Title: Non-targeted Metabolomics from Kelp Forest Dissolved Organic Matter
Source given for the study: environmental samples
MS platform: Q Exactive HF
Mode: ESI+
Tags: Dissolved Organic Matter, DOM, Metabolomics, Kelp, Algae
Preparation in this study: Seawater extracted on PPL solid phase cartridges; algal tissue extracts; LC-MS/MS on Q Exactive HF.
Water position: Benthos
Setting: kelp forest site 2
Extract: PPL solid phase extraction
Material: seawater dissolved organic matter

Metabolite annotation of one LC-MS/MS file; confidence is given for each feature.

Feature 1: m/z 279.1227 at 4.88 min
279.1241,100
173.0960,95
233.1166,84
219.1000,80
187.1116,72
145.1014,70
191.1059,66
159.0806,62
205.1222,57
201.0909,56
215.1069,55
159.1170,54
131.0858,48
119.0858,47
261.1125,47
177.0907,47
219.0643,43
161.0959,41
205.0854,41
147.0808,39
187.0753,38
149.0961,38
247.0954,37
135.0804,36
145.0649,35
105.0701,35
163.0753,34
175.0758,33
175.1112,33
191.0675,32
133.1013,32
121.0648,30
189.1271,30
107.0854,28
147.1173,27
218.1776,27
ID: The ion is C15H19O5+.
Peak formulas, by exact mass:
105.0701 C8H9+
107.0854 C8H11+
119.0858 C9H11+
121.0648 C8H9O+
131.0858 C10H11+
133.1013 C10H13+
135.0804 C9H11O+
145.0649 C10H9O+
145.1014 C11H13+
147.0808 C10H11O+
147.1173 C11H15+
149.0961 C10H13O+
159.0806 C11H11O+
159.1170 C12H15+
161.0959 C11H13O+
163.0753 C10H11O2+
173.0960 C12H13O+
175.0758 C11H11O2+
175.1112 C12H15O+
177.0907 C11H13O2+
187.0753 C12H11O2+
187.1116 C13H15O+
189.1271 C13H17O+
201.0909 C13H13O2+
205.1222 C13H17O2+
215.1069 C14H15O2+
261.1125 C15H17O4+
279.1241 C15H19O5+ (precursor)

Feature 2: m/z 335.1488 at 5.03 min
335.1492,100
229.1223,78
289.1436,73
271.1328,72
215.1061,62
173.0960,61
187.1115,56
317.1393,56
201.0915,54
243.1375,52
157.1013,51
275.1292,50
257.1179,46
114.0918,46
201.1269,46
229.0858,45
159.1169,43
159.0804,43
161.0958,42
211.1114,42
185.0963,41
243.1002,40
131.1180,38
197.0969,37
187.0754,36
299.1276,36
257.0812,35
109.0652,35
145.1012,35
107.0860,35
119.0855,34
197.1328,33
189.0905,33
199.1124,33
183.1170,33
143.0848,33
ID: The ion is C18H23O6+.
Peak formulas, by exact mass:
107.0860 C8H11+
109.0652 C7H9O+
119.0855 C9H11+
145.1012 C11H13+
157.1013 C12H13+
159.0804 C11H11O+
159.1169 C12H15+
161.0958 C11H13O+
173.0960 C12H13O+
183.1170 C14H15+
185.0963 C13H13O+
187.0754 C12H11O2+
187.1115 C13H15O+
197.0969 C14H13O+
197.1328 C15H17+
199.1124 C14H15O+
201.0915 C13H13O2+
211.1114 C15H15O+
229.0858 C14H13O3+
229.1223 C15H17O2+
257.0812 C15H13O4+
257.1179 C16H17O3+
271.1328 C17H19O3+
275.1292 C16H19O4+
289.1436 C17H21O4+
299.1276 C18H19O4+
317.1393 C18H21O5+
335.1492 C18H23O6+ (precursor)

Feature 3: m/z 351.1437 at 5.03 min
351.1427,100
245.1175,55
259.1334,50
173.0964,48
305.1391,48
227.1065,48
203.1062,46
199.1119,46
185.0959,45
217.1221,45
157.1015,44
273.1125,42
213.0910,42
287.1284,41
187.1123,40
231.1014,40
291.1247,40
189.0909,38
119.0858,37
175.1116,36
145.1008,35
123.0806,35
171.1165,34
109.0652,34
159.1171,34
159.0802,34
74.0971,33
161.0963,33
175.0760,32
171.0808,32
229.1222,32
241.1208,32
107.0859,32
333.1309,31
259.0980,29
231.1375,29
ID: Likely formula C18H22O7 ([M+H]+, ion C18H23O7+).
Peak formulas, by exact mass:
107.0859 C8H11+
109.0652 C7H9O+
119.0858 C9H11+
123.0806 C8H11O+
145.1008 C11H13+
157.1015 C12H13+
159.0802 C11H11O+
159.1171 C12H15+
161.0963 C11H13O+
171.0808 C12H11O+
171.1165 C13H15+
173.0964 C12H13O+
175.0760 C11H11O2+
175.1116 C12H15O+
185.0959 C13H13O+
187.1123 C13H15O+
189.0909 C12H13O2+
199.1119 C14H15O+
213.0910 C14H13O2+
217.1221 C14H17O2+
227.1065 C15H15O2+
229.1222 C15H17O2+
231.1014 C14H15O3+
245.1175 C15H17O3+
259.0980 C15H15O4+
259.1334 C16H19O3+
273.1125 C16H17O4+
287.1284 C17H19O4+
305.1391 C17H21O5+
351.1427 C18H23O7+ (precursor)
